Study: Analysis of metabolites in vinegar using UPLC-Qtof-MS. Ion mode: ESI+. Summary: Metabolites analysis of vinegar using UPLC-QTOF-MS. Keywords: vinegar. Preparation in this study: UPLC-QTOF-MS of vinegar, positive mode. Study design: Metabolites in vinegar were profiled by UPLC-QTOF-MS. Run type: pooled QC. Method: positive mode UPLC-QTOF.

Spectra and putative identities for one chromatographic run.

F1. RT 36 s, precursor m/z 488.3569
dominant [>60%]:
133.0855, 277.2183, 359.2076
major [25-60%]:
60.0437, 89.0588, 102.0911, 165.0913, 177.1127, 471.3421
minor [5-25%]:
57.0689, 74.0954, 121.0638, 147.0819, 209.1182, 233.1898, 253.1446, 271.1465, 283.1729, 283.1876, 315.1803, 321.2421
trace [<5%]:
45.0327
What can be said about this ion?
Composition C26H50NO7+; not identified further. Class: Benzene and substituted derivatives. Confidence 1.00.
Fragment ions: 45.0327 C2H5O+; 57.0689 C4H9+; 121.0638 C8H9O+; 165.0913 C10H13O2+; 209.1182 C12H17O3+; 233.1898 C16H25O+; 283.1729 C12H27O7+; 283.1876 C16H27O4+; 315.1803 C16H27O6+ (C10H23NO lost); 359.2076 C18H31O7+ (C8H19N lost)

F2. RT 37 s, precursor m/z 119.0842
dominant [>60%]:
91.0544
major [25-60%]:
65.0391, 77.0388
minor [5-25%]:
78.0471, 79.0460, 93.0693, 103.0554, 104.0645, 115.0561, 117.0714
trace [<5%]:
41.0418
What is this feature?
Composition C9H11+; not identified further. Class: Benzene and substituted derivatives. Confidence 1.00.
Fragment ions: 65.0391 C5H5+ (C4H6 lost); 77.0388 C6H5+ (C3H6 lost); 91.0544 C7H7+ (C2H4 lost); 93.0693 C7H9+ (C2H2 lost); 103.0554 C8H7+ (CH4 lost)

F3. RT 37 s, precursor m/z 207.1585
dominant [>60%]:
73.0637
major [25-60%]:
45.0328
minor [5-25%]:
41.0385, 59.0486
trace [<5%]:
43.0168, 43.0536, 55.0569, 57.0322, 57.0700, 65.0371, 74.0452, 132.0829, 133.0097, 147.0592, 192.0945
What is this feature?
C10H23O4+; most likely C10H22O4 as [M+H]+. No structure assigned. Confidence 0.95.
Fragment ions: 41.0385 C3H5+ (C7H18O4 lost); 45.0328 C2H5O+ (C8H18O3 lost); 59.0486 C3H7O+ (C7H16O3 lost); 73.0637 C4H9O+ (C6H14O3 lost)
Candidates for C10H22O4 [M+H]+, with the chance of each: 44% COCC(C)OCC(C)OCC(C)O; 4% 2-[2-(2-methoxypropoxy)propoxy]propan-1-ol, COC(C)COC(C)COC(C)CO; 52% other

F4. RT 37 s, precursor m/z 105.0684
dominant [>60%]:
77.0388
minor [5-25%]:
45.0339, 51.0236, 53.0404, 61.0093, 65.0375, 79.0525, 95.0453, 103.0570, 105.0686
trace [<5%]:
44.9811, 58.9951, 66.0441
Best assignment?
Composition C8H9+; not identified further. Confidence 1.00.
Fragment ions: 51.0236 C4H3+ (C4H6 lost); 65.0375 C5H5+ (C3H4 lost); 77.0388 C6H5+ (C2H4 lost); 79.0525 C6H7+ (C2H2 lost); 105.0686 C8H9+ precursor

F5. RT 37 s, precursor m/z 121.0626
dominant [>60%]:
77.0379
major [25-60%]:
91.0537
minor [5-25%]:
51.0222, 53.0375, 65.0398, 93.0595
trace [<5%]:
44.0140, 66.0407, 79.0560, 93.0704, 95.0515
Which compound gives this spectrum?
Composition C8H9O+; not identified further. Confidence 0.99.
Fragment ions: 51.0222 C4H3+ (C4H6O lost); 53.0375 C4H5+ (C4H4O lost); 65.0398 C5H5+ (C3H4O lost); 77.0379 C6H5+ (C2H4O lost); 91.0537 C7H7+ (CH2O lost)

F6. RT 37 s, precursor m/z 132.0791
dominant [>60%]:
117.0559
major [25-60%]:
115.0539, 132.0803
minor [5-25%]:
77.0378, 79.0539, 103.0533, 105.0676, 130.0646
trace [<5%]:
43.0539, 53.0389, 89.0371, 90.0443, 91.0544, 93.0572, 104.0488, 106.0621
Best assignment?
Composition C9H10N+; not identified further. Confidence 1.00.
Fragment ions: 77.0378 C6H5+ (C3H5N lost); 79.0539 C6H7+ (C3H3N lost); 103.0533 C8H7+ (CH3N lost); 105.0676 C8H9+ (HCN lost); 115.0539 C9H7+ (NH3 lost); 132.0803 C9H10N+ precursor

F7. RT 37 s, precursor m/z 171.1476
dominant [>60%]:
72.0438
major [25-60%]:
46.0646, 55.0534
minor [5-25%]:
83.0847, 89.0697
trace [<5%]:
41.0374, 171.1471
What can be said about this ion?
C9H19N2O+; most likely C9H18N2O as [M+H]+. No structure assigned. Class: Organic carbonic acids and derivatives. Confidence 0.97.
Fragment ions: 46.0646 C2H8N+ (C7H11NO lost); 55.0534 C4H7+ (C5H12N2O lost); 72.0438 C3H6NO+ (C6H13N lost); 83.0847 C6H11+ (C3H8N2O lost); 89.0697 C3H9N2O+ (C6H10 lost); 171.1471 C9H19N2O+ precursor
Candidates for C9H18N2O [M+H]+, with the chance of each: 38% 3-Cyclohexyl-1,1-dimethylurea, CN(C)C(=O)NC1CCCCC1; 62% other

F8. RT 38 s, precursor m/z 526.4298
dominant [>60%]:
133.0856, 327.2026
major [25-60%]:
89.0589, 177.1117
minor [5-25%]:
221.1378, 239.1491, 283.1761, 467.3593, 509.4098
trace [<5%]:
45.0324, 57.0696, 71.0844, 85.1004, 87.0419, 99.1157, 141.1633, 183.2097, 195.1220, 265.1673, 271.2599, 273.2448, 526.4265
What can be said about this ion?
C27H60NO8+; most likely C27H56O8 as [M+NH4]+. No structure assigned. Class: Organooxygen compounds. Confidence 0.97.
Fragment ions: 45.0324 C2H5O+; 85.1004 C6H13+; 239.1491 C10H23O6+; 327.2026 C14H31O8+ (C13H29N lost); 467.3593 C24H51O8+ (C3H9N lost); 526.4265 C27H60NO8+ precursor
Candidates for C27H56O8 [M+NH4]+, with the chance of each: 19% CCCCCCCCCCCCCOCCOCCOCCOCCOCCOCCOCCO; 10% CCCCCCCCCCCC(C)OCCOCCOCCOCCOCCOCCOCCO (in silico); 71% other

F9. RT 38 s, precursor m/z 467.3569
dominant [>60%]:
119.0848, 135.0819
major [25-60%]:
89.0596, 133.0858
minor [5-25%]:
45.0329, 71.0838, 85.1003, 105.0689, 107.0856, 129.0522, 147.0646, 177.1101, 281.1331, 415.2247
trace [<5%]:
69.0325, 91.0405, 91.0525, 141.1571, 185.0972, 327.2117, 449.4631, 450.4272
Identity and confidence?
Composition C24H51O8+; not identified further. Another ion of the same compound would help confirm this. Confidence 0.97.
Fragment ions: 45.0329 C2H5O+; 71.0838 C5H11+; 85.1003 C6H13+; 89.0596 C4H9O2+; 105.0689 C8H9+; 107.0856 C8H11+; 119.0848 C9H11+; 129.0522 C6H9O3+; 133.0858 C6H13O3+; 147.0646 C6H11O4+; 177.1101 C8H17O4+

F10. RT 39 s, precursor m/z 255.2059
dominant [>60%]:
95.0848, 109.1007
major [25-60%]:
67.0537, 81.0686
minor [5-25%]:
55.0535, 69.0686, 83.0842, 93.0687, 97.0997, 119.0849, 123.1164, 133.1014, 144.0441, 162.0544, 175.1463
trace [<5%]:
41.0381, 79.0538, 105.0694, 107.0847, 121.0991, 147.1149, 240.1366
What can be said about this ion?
Best ion formula, uncertain: C14H27N2O2+. Confidence 0.84.
Fragment ions: 55.0535 C4H7+; 67.0537 C5H7+ (C9H20N2O2 lost); 69.0686 C5H9+ (C9H18N2O2 lost); 81.0686 C6H9+ (C8H18N2O2 lost); 83.0842 C6H11+ (C8H16N2O2 lost); 93.0687 C7H9+ (C7H18N2O2 lost); 95.0848 C7H11+ (C7H16N2O2 lost); 97.0997 C7H13+ (C7H14N2O2 lost); 109.1007 C8H13+ (C6H14N2O2 lost); 119.0849 C9H11+ (C5H16N2O2 lost); 123.1164 C9H15+ (C5H12N2O2 lost); 133.1014 C10H13+ (C4H14N2O2 lost); 175.1463 C13H19+ (CH8N2O2 lost)

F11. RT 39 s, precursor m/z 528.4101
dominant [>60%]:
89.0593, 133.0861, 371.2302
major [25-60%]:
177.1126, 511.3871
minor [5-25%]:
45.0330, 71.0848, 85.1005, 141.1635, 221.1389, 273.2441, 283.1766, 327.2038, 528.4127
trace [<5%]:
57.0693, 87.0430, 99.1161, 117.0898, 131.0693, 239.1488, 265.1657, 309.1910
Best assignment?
C26H58NO9+; most likely C26H54O9 as [M+NH4]+. No structure assigned. Class: Organooxygen compounds. Confidence 0.95.
Fragment ions: 45.0330 C2H5O+; 71.0848 C5H11+; 85.1005 C6H13+; 89.0593 C4H9O2+; 133.0861 C6H13O3+; 141.1635 C10H21+; 177.1126 C8H17O4+; 221.1389 C10H21O5+; 327.2038 C14H31O8+; 371.2302 C16H35O9+ (C10H23N lost); 511.3871 C26H55O9+ (NH3 lost); 528.4127 C26H58NO9+ precursor
Candidates for C26H54O9 [M+NH4]+, with the chance of each: 12% CCCCCCCCCCOCCOCCOCCOCCOCCOCCOCCOCCO; 7% CCCCCCC(CCC)OCCOCCOCCOCCOCCOCCOCCOCCO; 4% CCCCCCCCC(C)OCCOCCOCCOCCOCCOCCOCCOCCO (in silico); 77% other

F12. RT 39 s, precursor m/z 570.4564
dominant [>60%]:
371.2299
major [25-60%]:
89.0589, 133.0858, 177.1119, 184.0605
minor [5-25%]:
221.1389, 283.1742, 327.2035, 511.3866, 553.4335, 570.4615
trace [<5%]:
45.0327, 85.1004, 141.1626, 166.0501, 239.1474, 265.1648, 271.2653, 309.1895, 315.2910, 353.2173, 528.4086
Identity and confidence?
Composition C29H64NO9+; not identified further. Confidence 0.96.
Fragment ions: 89.0589 C4H9O2+; 133.0858 C6H13O3+; 166.0501 C8H8NO3+; 177.1119 C8H17O4+; 184.0605 C8H10NO4+; 221.1389 C10H21O5+; 283.1742 C12H27O7+; 327.2035 C14H31O8+; 371.2299 C16H35O9+ (C13H29N lost); 511.3866 C26H55O9+ (C3H9N lost); 553.4335 C29H61O9+ (NH3 lost); 570.4615 C29H64NO9+ precursor

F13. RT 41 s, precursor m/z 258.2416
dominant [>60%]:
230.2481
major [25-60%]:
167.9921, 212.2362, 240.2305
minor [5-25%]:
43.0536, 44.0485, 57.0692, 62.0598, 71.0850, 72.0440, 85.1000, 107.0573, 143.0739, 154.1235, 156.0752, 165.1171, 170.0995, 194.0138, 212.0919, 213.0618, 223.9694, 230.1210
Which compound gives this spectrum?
Composition C15H32NO2+; not identified further. Confidence 0.93.
Fragment ions: 43.0536 C3H7+; 44.0485 C2H6N+; 57.0692 C4H9+; 62.0598 C2H8NO+ (C13H24O lost); 71.0850 C5H11+ (C10H21NO2 lost); 72.0440 C3H6NO+ (C12H26O lost); 85.1000 C6H13+ (C9H19NO2 lost); 212.2362 C14H30N+ (CH2O2 lost); 230.2481 C14H32NO+ (CO lost); 240.2305 C15H30NO+ (H2O lost)

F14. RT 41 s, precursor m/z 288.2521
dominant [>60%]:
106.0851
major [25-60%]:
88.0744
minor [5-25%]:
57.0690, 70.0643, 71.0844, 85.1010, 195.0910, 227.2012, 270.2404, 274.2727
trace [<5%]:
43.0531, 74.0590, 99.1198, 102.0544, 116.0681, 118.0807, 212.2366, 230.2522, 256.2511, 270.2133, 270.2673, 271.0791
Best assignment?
Level 3: C16H33NO3 | [M+H]+ | Lauryl diethanolamide or isomer | CCCCCCCCCCCC(=O)N(CCO)CCO Branching and double-bond position are not determined by this spectrum. (Fatty Acyls).
Fragment ions: 57.0690 C4H9+; 70.0643 C4H8N+; 71.0844 C5H11+; 85.1010 C6H13+; 88.0744 C4H10NO+; 106.0851 C4H12NO2+ (C12H22O lost); 227.2012 C14H27O2+ (C2H7NO lost); 270.2404 C16H32NO2+ (H2O lost)

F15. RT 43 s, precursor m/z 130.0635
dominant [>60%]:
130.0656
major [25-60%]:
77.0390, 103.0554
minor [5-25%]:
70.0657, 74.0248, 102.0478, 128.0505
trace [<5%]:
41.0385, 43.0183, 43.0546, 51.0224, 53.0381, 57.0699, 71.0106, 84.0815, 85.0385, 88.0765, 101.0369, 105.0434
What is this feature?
Composition C9H8N+; not identified further. Confidence 1.00.
Fragment ions: 53.0381 C4H5+ (C5H3N lost); 77.0390 C6H5+ (C3H3N lost); 103.0554 C8H7+ (HCN lost); 130.0656 C9H8N+ precursor

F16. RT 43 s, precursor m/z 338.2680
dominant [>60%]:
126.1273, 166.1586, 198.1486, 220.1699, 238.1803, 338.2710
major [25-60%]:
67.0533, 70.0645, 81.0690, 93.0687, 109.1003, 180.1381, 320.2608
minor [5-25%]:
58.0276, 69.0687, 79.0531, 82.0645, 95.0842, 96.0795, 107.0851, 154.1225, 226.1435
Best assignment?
Composition C20H36NO3+; not identified further. Confidence 0.97.
Fragment ions: 58.0276 C2H4NO+; 67.0533 C5H7+; 69.0687 C5H9+; 70.0645 C4H8N+; 79.0531 C6H7+; 81.0690 C6H9+; 82.0645 C5H8N+; 93.0687 C7H9+; 95.0842 C7H11+; 96.0795 C6H10N+; 107.0851 C8H11+; 109.1003 C8H13+; 126.1273 C8H16N+; 154.1225 C9H16NO+ (C11H20O2 lost); 166.1586 C11H20N+ (C9H16O3 lost); 180.1381 C11H18NO+ (C9H18O2 lost); 198.1486 C11H20NO2+ (C9H16O lost); 220.1699 C14H22NO+ (C6H14O2 lost); 226.1435 C12H20NO3+ (C8H16 lost); 238.1803 C14H24NO2+ (C6H12O lost); 320.2608 C20H34NO2+ (H2O lost); 338.2710 C20H36NO3+ precursor

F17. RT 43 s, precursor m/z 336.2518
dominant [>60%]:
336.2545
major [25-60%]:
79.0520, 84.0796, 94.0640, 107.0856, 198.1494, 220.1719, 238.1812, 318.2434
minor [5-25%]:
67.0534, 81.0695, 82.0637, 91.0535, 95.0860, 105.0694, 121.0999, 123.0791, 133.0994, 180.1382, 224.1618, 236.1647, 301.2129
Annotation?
Composition C20H34NO3+; not identified further. Confidence 0.99.
Fragment ions: 67.0534 C5H7+; 79.0520 C6H7+; 81.0695 C6H9+; 82.0637 C5H8N+; 84.0796 C5H10N+; 91.0535 C7H7+; 94.0640 C6H8N+; 95.0860 C7H11+; 105.0694 C8H9+; 107.0856 C8H11+; 121.0999 C9H13+; 123.0791 C8H11O+; 133.0994 C10H13+; 180.1382 C11H18NO+ (C9H16O2 lost); 198.1494 C11H20NO2+ (C9H14O lost); 224.1618 C13H22NO2+ (C7H12O lost); 236.1647 C14H22NO2+ (C6H12O lost); 238.1812 C14H24NO2+ (C6H10O lost); 301.2129 C20H29O2+ (H2O + NH3 lost); 318.2434 C20H32NO2+ (H2O lost); 336.2545 C20H34NO3+ precursor

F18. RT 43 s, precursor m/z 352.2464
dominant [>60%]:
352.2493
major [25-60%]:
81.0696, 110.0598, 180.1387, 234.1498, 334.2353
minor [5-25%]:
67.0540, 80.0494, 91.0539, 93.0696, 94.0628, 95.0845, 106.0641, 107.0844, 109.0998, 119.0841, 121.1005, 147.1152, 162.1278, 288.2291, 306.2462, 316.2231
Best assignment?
Composition C20H34NO4+; not identified further. Confidence 1.00.
Fragment ions: 67.0540 C5H7+; 80.0494 C5H6N+; 81.0696 C6H9+; 91.0539 C7H7+; 93.0696 C7H9+; 95.0845 C7H11+; 106.0641 C7H8N+; 107.0844 C8H11+; 109.0998 C8H13+; 110.0598 C6H8NO+; 119.0841 C9H11+; 121.1005 C9H13+; 147.1152 C11H15+; 162.1278 C11H16N+ (C9H18O4 lost); 180.1387 C11H18NO+ (C9H16O3 lost); 234.1498 C14H20NO2+ (C6H14O2 lost); 288.2291 C19H30NO+ (CH2O2 + H2O lost); 316.2231 C20H30NO2+ (2 H2O lost); 334.2353 C20H32NO3+ (H2O lost); 352.2493 C20H34NO4+ precursor

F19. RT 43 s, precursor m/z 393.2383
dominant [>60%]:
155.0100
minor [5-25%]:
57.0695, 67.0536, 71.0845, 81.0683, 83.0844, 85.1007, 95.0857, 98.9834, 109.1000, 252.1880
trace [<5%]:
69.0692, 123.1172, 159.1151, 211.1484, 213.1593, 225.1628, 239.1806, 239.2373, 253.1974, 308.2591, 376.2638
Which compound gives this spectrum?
Composition C19H38O6P+; not identified further. Class: Glycerophospholipids. Confidence 1.00.
Fragment ions: 57.0695 C4H9+; 67.0536 C5H7+; 71.0845 C5H11+; 81.0683 C6H9+; 83.0844 C6H11+; 85.1007 C6H13+; 95.0857 C7H11+; 98.9834 H4O4P+; 109.1000 C8H13+; 155.0100 C3H8O5P+
Candidates for C19H37O6P [M+H]+, with the chance of each: 30% CPA(16:0/0:0), CCCCCCCCCCCCCCCC(=O)OCC1COP(=O)(O)O1; 70% other

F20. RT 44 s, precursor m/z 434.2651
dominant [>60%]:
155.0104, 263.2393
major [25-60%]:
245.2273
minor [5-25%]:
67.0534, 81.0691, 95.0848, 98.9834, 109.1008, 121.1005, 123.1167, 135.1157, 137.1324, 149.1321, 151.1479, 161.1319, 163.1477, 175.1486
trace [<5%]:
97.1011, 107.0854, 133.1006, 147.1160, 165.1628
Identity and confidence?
Composition C21H41NO6P+; not identified further. Another ion of the same compound would help confirm this. Confidence 0.92.
Fragment ions: 67.0534 C5H7+; 81.0691 C6H9+; 95.0848 C7H11+; 98.9834 H4O4P+; 107.0854 C8H11+; 109.1008 C8H13+; 121.1005 C9H13+; 123.1167 C9H15+; 133.1006 C10H13+; 135.1157 C10H15+; 137.1324 C10H17+; 147.1160 C11H15+; 149.1321 C11H17+; 151.1479 C11H19+; 161.1319 C12H17+; 163.1477 C12H19+; 165.1628 C12H21+; 175.1486 C13H19+; 245.2273 C18H29+ (C3H12NO6P lost)

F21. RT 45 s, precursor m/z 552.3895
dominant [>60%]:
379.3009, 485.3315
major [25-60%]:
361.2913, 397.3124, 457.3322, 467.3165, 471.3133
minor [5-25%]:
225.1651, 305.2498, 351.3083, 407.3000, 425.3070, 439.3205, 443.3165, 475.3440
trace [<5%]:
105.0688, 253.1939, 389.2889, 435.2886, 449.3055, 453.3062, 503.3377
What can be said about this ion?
Composition C31H54NO7+; not identified further. Confidence 0.95.
Fragment ions: 225.1651 C17H21+; 253.1939 C19H25+; 305.2498 C20H33O2+; 361.2913 C20H41O5+ (C11H13NO2 lost); 379.3009 C20H43O6+ (C11H11NO lost); 407.3000 C21H43O7+ (C10H11N lost); 425.3070 C28H41O3+ (C3H13NO4 lost); 439.3205 C29H43O3+ (C2H11NO4 lost); 443.3165 C28H43O4+ (C3H11NO3 lost); 449.3055 C30H41O3+ (CH13NO4 lost); 457.3322 C29H45O4+ (C2H9NO3 lost); 467.3165 C30H43O4+ (CH11NO3 lost); 471.3133 C29H43O5+ (C2H11NO2 lost); 475.3440 C29H47O5+ (C2H7NO2 lost)

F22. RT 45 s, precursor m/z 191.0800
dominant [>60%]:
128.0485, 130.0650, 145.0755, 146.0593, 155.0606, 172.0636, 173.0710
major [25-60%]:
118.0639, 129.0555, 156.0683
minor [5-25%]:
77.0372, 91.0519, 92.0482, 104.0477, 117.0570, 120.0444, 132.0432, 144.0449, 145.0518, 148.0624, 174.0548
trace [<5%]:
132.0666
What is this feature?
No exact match. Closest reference: Vasicinone, O=c1c2ccccc2nc2n1CCC2O ([M+H]+ 203.0815), shifted by -12.0000 (-C). Ion C10H11N2O2+, neutral C10H10N2O2. The link is tentative.
Fragment ions: 77.0372 C6H5+ (C4H6N2O2 lost); 92.0482 C6H6N+ (C4H5NO2 lost); 104.0477 C7H6N+ (C3H5NO2 lost); 118.0639 C8H8N+ (C2H3NO2 lost); 128.0485 C9H6N+ (CH5NO2 lost); 130.0650 C9H8N+ (CH3NO2 lost); 132.0432 C8H6NO+ (C2H5NO lost); 144.0449 C9H6NO+ (CH5NO lost); 145.0755 C9H9N2+ (CH2O2 lost); 146.0593 C9H8NO+ (CH3NO lost); 155.0606 C10H7N2+ (2 H2O lost); 173.0710 C10H9N2O+ (H2O lost); 174.0548 C10H8NO2+ (NH3 lost)

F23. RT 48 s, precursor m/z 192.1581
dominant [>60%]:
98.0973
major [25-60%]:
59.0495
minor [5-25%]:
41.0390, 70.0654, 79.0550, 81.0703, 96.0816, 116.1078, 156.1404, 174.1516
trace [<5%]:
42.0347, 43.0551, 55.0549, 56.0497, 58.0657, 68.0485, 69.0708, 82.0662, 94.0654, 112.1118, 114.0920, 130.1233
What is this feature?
C9H21NO3, seen as [M+H]+. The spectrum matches Triisopropanolamine, CC(O)CN(CC(C)O)CC(C)O (MSI level 2).
Fragment ions: 41.0390 C3H5+ (C6H17NO3 lost); 42.0347 C2H4N+ (C7H18O3 lost); 43.0551 C3H7+ (C6H15NO3 lost); 55.0549 C4H7+ (C5H15NO3 lost); 56.0497 C3H6N+ (C6H16O3 lost); 58.0657 C3H8N+ (C6H14O3 lost); 59.0495 C3H7O+ (C6H15NO2 lost); 68.0485 C4H6N+ (C5H16O3 lost); 69.0708 C5H9+ (C4H13NO3 lost); 70.0654 C4H8N+ (C5H14O3 lost); 79.0550 C6H7+ (C3H15NO3 lost); 81.0703 C6H9+ (C3H13NO3 lost); 82.0662 C5H8N+ (C4H14O3 lost); 94.0654 C6H8N+ (C3H14O3 lost); 96.0816 C6H10N+ (C3H12O3 lost); 98.0973 C6H12N+ (C3H10O3 lost); 112.1118 C7H14N+ (C2H8O3 lost); 114.0920 C6H12NO+ (C3H10O2 lost); 116.1078 C6H14NO+ (C3H8O2 lost)

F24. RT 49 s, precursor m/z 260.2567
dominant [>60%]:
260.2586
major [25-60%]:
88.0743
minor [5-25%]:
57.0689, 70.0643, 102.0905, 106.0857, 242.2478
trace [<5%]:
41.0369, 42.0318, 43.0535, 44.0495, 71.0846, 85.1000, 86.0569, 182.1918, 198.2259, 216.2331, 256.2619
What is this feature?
Composition C15H34NO2+; not identified further. Class: Fatty Acyls. Confidence 1.00.
Fragment ions: 43.0535 C3H7+; 57.0689 C4H9+; 71.0846 C5H11+ (C10H23NO2 lost); 216.2331 C13H30NO+ (C2H4O lost); 242.2478 C15H32NO+ (H2O lost); 260.2586 C15H34NO2+ precursor

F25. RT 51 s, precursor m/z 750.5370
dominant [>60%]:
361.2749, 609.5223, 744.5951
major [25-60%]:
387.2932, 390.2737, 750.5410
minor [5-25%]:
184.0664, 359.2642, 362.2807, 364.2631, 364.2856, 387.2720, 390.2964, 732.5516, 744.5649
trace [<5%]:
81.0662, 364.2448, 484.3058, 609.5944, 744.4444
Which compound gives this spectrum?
C43H77NO7P+; most likely C43H76NO7P as [M+H]+. No structure assigned. Class: Glycerophospholipids. Confidence 0.92.
Fragment ions: 364.2856 C22H38NO3+; 390.2964 C24H40NO3+; 609.5223 C41H69O3+ (C2H8NO4P lost); 750.5410 C43H77NO7P+ precursor
